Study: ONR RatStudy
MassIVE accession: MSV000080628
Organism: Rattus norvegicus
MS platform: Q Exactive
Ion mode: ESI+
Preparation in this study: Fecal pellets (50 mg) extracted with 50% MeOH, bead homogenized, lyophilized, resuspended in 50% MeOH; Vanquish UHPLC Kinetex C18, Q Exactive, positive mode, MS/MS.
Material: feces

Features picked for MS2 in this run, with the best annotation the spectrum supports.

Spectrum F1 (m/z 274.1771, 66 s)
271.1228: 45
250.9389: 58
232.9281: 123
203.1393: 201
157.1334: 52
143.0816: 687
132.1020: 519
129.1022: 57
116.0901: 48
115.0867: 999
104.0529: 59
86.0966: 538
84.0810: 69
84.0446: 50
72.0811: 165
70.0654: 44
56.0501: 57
Ion C12H24N3O4+, likely [M+H]+ of C12H23N3O4; structure open. (p = 0.97).
Assigned peaks: 203.1393 C9H19N2O3+ (C3H5NO lost) | 157.1334 C8H17N2O+ | 143.0816 C6H11N2O2+ | 132.1020 C6H14NO2+ | 129.1022 C6H13N2O+ | 115.0867 C5H11N2O+ | 86.0966 C5H12N+ | 84.0810 C5H10N+ | 84.0446 C4H6NO+ | 72.0811 C4H10N+ | 70.0654 C4H8N+ | 56.0501 C3H6N+

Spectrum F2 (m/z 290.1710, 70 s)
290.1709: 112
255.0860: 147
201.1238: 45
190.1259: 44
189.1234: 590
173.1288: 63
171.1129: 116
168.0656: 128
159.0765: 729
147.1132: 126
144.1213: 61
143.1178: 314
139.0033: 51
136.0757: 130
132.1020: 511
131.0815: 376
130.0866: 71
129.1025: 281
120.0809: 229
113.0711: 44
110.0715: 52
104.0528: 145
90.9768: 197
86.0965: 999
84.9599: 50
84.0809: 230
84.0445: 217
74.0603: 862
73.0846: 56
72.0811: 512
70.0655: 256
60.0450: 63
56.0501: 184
Ion C12H24N3O5+, likely [M+H]+ of C12H23N3O5; structure open. Likely class: Carboxylic acids and derivatives. (p = 0.97).
Possible structures for C12H23N3O5 [M+H]+ (probability): Thr-Gly-Leu, CC(C)CC(NC(=O)CNC(=O)C(N)C(C)O)C(=O)O (29%) | Thr-Gly-Ile, CCC(C)C(NC(=O)CNC(=O)C(N)C(C)O)C(=O)O (13%) | other (58%)
Assigned peaks: 290.1709 C12H24N3O5+ (precursor) | 201.1238 C9H17N2O3+ (C3H7NO2 lost) | 189.1234 C8H17N2O3+ | 173.1288 C8H17N2O2+ | 171.1129 C8H15N2O2+ | 159.0765 C6H11N2O3+ | 147.1132 C6H15N2O2+ | 143.1178 C7H15N2O+ | 136.0757 C8H10NO+ | 132.1020 C6H14NO2+ | 131.0815 C5H11N2O2+ | 130.0866 C6H12NO2+ | 129.1025 C6H13N2O+ | 120.0809 C8H10N+ | 113.0711 C5H9N2O+ | 110.0715 C5H8N3+ | 86.0965 C5H12N+ | 84.0809 C5H10N+ | 84.0445 C4H6NO+ | 74.0603 C3H8NO+ | 72.0811 C4H10N+ | 70.0655 C4H8N+ | 60.0450 C2H6NO+ | 56.0501 C3H6N+

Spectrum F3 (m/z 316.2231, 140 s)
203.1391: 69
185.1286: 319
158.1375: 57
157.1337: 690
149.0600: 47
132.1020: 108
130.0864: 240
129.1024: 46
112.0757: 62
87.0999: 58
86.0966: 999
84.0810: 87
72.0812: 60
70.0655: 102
Ion C15H30N3O4+, likely [M+H]+ of C15H29N3O4; structure open. (p = 0.97).
Assigned peaks: 203.1391 C9H19N2O3+ | 185.1286 C9H17N2O2+ | 157.1337 C8H17N2O+ | 149.0600 C9H9O2+ | 132.1020 C6H14NO2+ | 130.0864 C6H12NO2+ | 129.1024 C6H13N2O+ | 112.0757 C6H10NO+ | 86.0966 C5H12N+ | 84.0810 C5H10N+ | 72.0812 C4H10N+ | 70.0655 C4H8N+

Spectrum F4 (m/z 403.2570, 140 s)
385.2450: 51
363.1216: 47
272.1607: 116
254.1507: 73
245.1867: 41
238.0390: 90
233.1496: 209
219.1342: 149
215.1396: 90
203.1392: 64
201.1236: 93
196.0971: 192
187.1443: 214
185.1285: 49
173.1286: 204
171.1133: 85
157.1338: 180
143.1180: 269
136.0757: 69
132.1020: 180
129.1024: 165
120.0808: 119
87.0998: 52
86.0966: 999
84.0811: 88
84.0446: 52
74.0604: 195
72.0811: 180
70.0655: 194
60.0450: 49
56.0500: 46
Ion C18H35N4O6+, likely [M+H]+ of C18H34N4O6; structure open. (p = 0.99).
Assigned peaks: 385.2450 C18H33N4O5+ (H2O lost) | 272.1607 C12H22N3O4+ | 254.1507 C12H20N3O3+ | 245.1867 C12H25N2O3+ | 233.1496 C10H21N2O4+ | 219.1342 C9H19N2O4+ | 215.1396 C10H19N2O3+ | 203.1392 C9H19N2O3+ | 201.1236 C9H17N2O3+ | 196.0971 C10H14NO3+ | 187.1443 C9H19N2O2+ | 185.1285 C9H17N2O2+ | 173.1286 C8H17N2O2+ | 171.1133 C8H15N2O2+ | 157.1338 C8H17N2O+ | 143.1180 C7H15N2O+ | 136.0757 C8H10NO+ | 132.1020 C6H14NO2+ | 129.1024 C6H13N2O+ | 120.0808 C8H10N+ | 86.0966 C5H12N+ | 84.0811 C5H10N+ | 84.0446 C4H6NO+ | 74.0604 C3H8NO+ | 72.0811 C4H10N+ | 70.0655 C4H8N+ | 60.0450 C2H6NO+ | 56.0500 C3H6N+

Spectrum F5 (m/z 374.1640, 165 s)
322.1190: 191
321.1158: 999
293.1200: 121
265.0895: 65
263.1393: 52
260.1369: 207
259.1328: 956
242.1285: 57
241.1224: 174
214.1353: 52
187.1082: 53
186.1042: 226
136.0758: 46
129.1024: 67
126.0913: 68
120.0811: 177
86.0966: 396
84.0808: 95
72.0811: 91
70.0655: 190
The ion is C17H28NO6S+. (p = 0.95).
Assigned peaks: 321.1158 C17H21O4S+ (2 H2O + NH3 lost) | 293.1200 C16H21O3S+ (CH7NO3 lost) | 265.0895 C14H17O3S+ | 259.1328 C16H19O3+ | 241.1224 C16H17O2+ | 186.1042 C13H14O+•

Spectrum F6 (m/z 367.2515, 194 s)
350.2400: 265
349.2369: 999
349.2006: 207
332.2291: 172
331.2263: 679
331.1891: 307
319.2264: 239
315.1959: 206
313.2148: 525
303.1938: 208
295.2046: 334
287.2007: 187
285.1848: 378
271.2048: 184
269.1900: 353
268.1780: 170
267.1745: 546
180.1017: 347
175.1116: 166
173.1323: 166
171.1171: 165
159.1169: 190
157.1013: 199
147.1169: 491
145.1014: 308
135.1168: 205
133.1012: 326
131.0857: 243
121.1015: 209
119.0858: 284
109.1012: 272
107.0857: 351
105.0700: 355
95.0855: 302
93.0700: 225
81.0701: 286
Ion C21H35O5+, likely [M+H]+ of C21H34O5; structure open. Likely class: Steroids and steroid derivatives. (p = 0.95).
Possible structures for C21H34O5 [M+H]+ (probability): Cortolone, CC12CCC(O)CC1CCC1C2C(=O)CC2(C)C1CCC2(O)C(O)CO (36%) | CC12CC(=O)C3C(CCC4C(O)C(O)CCC43C)C1CCC2C(O)CO (in silico) (3%) | other (61%)
Assigned peaks: 349.2369 C21H33O4+ (H2O lost) | 331.2263 C21H31O3+ (2 H2O lost) | 319.2264 C20H31O3+ (CH4O2 lost) | 315.1959 C20H27O3+ (CH8O2 lost) | 313.2148 C21H29O2+ (3 H2O lost) | 303.1938 C19H27O3+ (C2H8O2 lost) | 295.2046 C21H27O+ (H8O4 lost) | 287.2007 C19H27O2+ (C2H8O3 lost) | 285.1848 C19H25O2+ (C2H10O3 lost) | 271.2048 C19H27O+ (C2H8O4 lost) | 269.1900 C19H25O+ (C2H10O4 lost) | 267.1745 C19H23O+ | 175.1116 C12H15O+ | 173.1323 C13H17+ | 171.1171 C13H15+ | 159.1169 C12H15+ | 157.1013 C12H13+ | 147.1169 C11H15+ | 145.1014 C11H13+ | 135.1168 C10H15+ | 133.1012 C10H13+ | 131.0857 C10H11+ | 121.1015 C9H13+ | 119.0858 C9H11+ | 109.1012 C8H13+ | 107.0857 C8H11+ | 105.0700 C8H9+ | 95.0855 C7H11+ | 93.0700 C7H9+ | 81.0701 C6H9+

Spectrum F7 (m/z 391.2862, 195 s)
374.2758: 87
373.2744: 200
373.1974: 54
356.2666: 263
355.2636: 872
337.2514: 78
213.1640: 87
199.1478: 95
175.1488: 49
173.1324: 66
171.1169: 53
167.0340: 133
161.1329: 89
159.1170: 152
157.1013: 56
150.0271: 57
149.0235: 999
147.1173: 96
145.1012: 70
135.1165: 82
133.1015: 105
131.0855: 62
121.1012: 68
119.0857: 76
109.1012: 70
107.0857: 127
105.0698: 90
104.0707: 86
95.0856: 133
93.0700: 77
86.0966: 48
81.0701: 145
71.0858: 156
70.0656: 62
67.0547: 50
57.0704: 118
The ion is C24H39O4+. Likely class: Steroids and steroid derivatives. (p = 1.00).
Assigned peaks: 373.2744 C24H37O3+ (H2O lost) | 355.2636 C24H35O2+ (2 H2O lost) | 337.2514 C24H33O+ (3 H2O lost) | 213.1640 C16H21+ | 199.1478 C15H19+ | 175.1488 C13H19+ | 173.1324 C13H17+ | 171.1169 C13H15+ | 167.0340 C8H7O4+ | 161.1329 C12H17+ | 159.1170 C12H15+ | 157.1013 C12H13+ | 149.0235 C8H5O3+ | 147.1173 C11H15+ | 145.1012 C11H13+ | 135.1165 C10H15+ | 133.1015 C10H13+ | 131.0855 C10H11+ | 121.1012 C9H13+ | 119.0857 C9H11+ | 109.1012 C8H13+ | 107.0857 C8H11+ | 105.0698 C8H9+ | 95.0856 C7H11+ | 93.0700 C7H9+ | 81.0701 C6H9+ | 71.0858 C5H11+ | 67.0547 C5H7+ | 57.0704 C4H9+

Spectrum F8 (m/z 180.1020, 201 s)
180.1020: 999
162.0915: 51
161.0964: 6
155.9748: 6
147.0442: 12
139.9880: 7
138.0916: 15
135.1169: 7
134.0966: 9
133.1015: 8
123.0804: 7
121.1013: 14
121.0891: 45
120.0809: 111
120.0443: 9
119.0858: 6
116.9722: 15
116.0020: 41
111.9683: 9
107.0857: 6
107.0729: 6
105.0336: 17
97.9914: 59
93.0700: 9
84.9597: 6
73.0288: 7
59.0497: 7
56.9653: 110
The ion is C10H14NO2+. (p = 0.99).
Assigned peaks: 180.1020 C10H14NO2+ (precursor) | 162.0915 C10H12NO+ (H2O lost) | 138.0916 C8H12NO+ (C2H2O lost) | 134.0966 C9H12N+ (CH2O2 lost) | 123.0804 C8H11O+ (C2H3NO lost) | 121.1013 C9H13+ (CHNO2 lost) | 121.0891 C8H11N+• | 120.0809 C8H10N+ (C2H4O2 lost) | 120.0443 C7H6NO+ (C3H8O lost) | 119.0858 C9H11+ (CH3NO2 lost) | 107.0857 C8H11+ (C2H3NO2 lost) | 105.0336 C7H5O+ (C3H9NO lost) | 93.0700 C7H9+ (C3H5NO2 lost) | 73.0288 C3H5O2+ | 59.0497 C3H7O+

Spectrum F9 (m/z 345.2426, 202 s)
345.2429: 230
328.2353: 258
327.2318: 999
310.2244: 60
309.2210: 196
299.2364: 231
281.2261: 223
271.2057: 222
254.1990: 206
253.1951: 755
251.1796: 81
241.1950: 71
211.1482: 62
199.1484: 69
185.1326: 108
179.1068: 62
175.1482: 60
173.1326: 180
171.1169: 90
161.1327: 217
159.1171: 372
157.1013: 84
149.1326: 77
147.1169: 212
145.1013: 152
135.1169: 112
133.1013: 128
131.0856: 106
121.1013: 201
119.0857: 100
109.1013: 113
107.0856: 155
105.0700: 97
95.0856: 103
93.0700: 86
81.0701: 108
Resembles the [M+H-2H2O]+ spectrum of 3a,4b,7a-trihydroxy-5b-cholanoic acid (CC(CCC(=O)O)C1CCC2C3C(O)CC4C(O)C(O)CCC4(C)C3CCC12C, m/z 373.2737); the precursor differs by -C2H4. Ion formula C22H33O3+. The formula is firmer than the structure.
Assigned peaks: 345.2429 C22H33O3+ (precursor) | 327.2318 C22H31O2+ (H2O lost) | 309.2210 C22H29O+ (2 H2O lost) | 241.1950 C18H25+ | 211.1482 C16H19+ | 199.1484 C15H19+ | 185.1326 C14H17+ | 179.1068 C11H15O2+ | 175.1482 C13H19+ | 173.1326 C13H17+ | 171.1169 C13H15+ | 161.1327 C12H17+ | 159.1171 C12H15+ | 157.1013 C12H13+ | 149.1326 C11H17+ | 147.1169 C11H15+ | 145.1013 C11H13+ | 135.1169 C10H15+ | 133.1013 C10H13+ | 131.0856 C10H11+ | 121.1013 C9H13+ | 119.0857 C9H11+ | 109.1013 C8H13+ | 107.0856 C8H11+ | 105.0700 C8H9+ | 95.0856 C7H11+ | 93.0700 C7H9+ | 81.0701 C6H9+

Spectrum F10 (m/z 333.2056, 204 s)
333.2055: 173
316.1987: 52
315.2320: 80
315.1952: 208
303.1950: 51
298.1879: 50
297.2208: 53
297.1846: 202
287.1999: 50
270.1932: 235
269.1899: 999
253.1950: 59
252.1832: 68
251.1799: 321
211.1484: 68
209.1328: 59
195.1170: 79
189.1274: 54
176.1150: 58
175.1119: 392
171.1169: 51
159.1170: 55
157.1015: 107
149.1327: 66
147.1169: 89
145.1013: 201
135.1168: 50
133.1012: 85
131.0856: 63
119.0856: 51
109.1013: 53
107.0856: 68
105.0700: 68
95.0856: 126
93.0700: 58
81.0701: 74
The ion is C20H29O4+. Likely class: Prenol lipids. (p = 1.00).
Assigned peaks: 333.2055 C20H29O4+ (precursor) | 315.1952 C20H27O3+ (H2O lost) | 303.1950 C19H27O3+ (CH2O lost) | 297.1846 C20H25O2+ (2 H2O lost) | 287.1999 C19H27O2+ (CH2O2 lost) | 269.1899 C19H25O+ (CH2O2 + H2O lost) | 253.1950 C19H25+ (CH4O4 lost) | 251.1799 C19H23+ (CH6O4 lost) | 211.1484 C16H19+ | 189.1274 C13H17O+ | 175.1119 C12H15O+ | 171.1169 C13H15+ | 159.1170 C12H15+ | 157.1015 C12H13+ | 149.1327 C11H17+ | 147.1169 C11H15+ | 145.1013 C11H13+ | 135.1168 C10H15+ | 133.1012 C10H13+ | 131.0856 C10H11+ | 119.0856 C9H11+ | 109.1013 C8H13+ | 107.0856 C8H11+ | 105.0700 C8H9+ | 95.0856 C7H11+ | 93.0700 C7H9+ | 81.0701 C6H9+

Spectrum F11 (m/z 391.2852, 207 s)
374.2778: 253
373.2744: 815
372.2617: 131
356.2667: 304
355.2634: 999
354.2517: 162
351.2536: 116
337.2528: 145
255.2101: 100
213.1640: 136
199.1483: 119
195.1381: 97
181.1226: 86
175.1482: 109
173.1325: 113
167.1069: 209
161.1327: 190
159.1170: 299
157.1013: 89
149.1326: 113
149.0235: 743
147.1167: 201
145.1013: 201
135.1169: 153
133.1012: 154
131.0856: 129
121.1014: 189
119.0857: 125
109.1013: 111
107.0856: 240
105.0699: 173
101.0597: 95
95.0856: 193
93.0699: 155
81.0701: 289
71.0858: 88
The ion is C24H39O4+. Likely class: Steroids and steroid derivatives. (p = 1.00).
Assigned peaks: 373.2744 C24H37O3+ (H2O lost) | 355.2634 C24H35O2+ (2 H2O lost) | 351.2536 C21H35O4+ (C3H4 lost) | 337.2528 C24H33O+ (3 H2O lost) | 255.2101 C19H27+ | 213.1640 C16H21+ | 199.1483 C15H19+ | 195.1381 C12H19O2+ | 181.1226 C11H17O2+ | 175.1482 C13H19+ | 173.1325 C13H17+ | 167.1069 C10H15O2+ | 161.1327 C12H17+ | 159.1170 C12H15+ | 157.1013 C12H13+ | 149.1326 C11H17+ | 149.0235 C8H5O3+ | 147.1167 C11H15+ | 145.1013 C11H13+ | 135.1169 C10H15+ | 133.1012 C10H13+ | 131.0856 C10H11+ | 121.1014 C9H13+ | 119.0857 C9H11+ | 109.1013 C8H13+ | 107.0856 C8H11+ | 105.0699 C8H9+ | 101.0597 C5H9O2+ | 95.0856 C7H11+ | 93.0699 C7H9+ | 81.0701 C6H9+ | 71.0858 C5H11+

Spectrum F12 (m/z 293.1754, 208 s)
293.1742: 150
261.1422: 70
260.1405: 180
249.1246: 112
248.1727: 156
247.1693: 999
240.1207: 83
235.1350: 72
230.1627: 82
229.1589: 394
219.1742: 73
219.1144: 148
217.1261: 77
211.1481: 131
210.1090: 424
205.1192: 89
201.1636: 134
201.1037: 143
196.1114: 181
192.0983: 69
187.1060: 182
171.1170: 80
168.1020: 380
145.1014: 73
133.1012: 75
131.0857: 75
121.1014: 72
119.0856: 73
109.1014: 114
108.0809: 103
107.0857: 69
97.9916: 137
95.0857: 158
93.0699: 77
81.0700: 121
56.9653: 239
Ion C17H25O4+, likely [M+H]+ of C17H24O4; structure open. (p = 0.91).
Possible structures for C17H24O4 [M+H]+ (probability): Aquilarabietic acid K, CC1(C(=O)O)CCCC2(C)C3CCC(=O)CC3C(=O)CC12 (18%) | CC1(C(=O)O)CCCC2(C)C1CCC1=CC(=O)CCC12O (6%) | CC1CC2OC(=O)C3(C)CCCC(C)(C23)C12CCC(=O)O2 (5%) | other (71%)
Assigned peaks: 293.1742 C17H25O4+ (precursor) | 260.1405 C16H20O3+• | 247.1693 C16H23O2+ (CH2O2 lost) | 229.1589 C16H21O+ (CH2O2 + H2O lost) | 219.1742 C15H23O+ (C2H2O3 lost) | 211.1481 C16H19+ (CH6O4 lost) | 201.1636 C15H21+ (C2H4O4 lost) | 171.1170 C13H15+ | 145.1014 C11H13+ | 133.1012 C10H13+ | 131.0857 C10H11+ | 121.1014 C9H13+ | 119.0856 C9H11+ | 109.1014 C8H13+ | 107.0857 C8H11+ | 95.0857 C7H11+ | 93.0699 C7H9+ | 81.0700 C6H9+
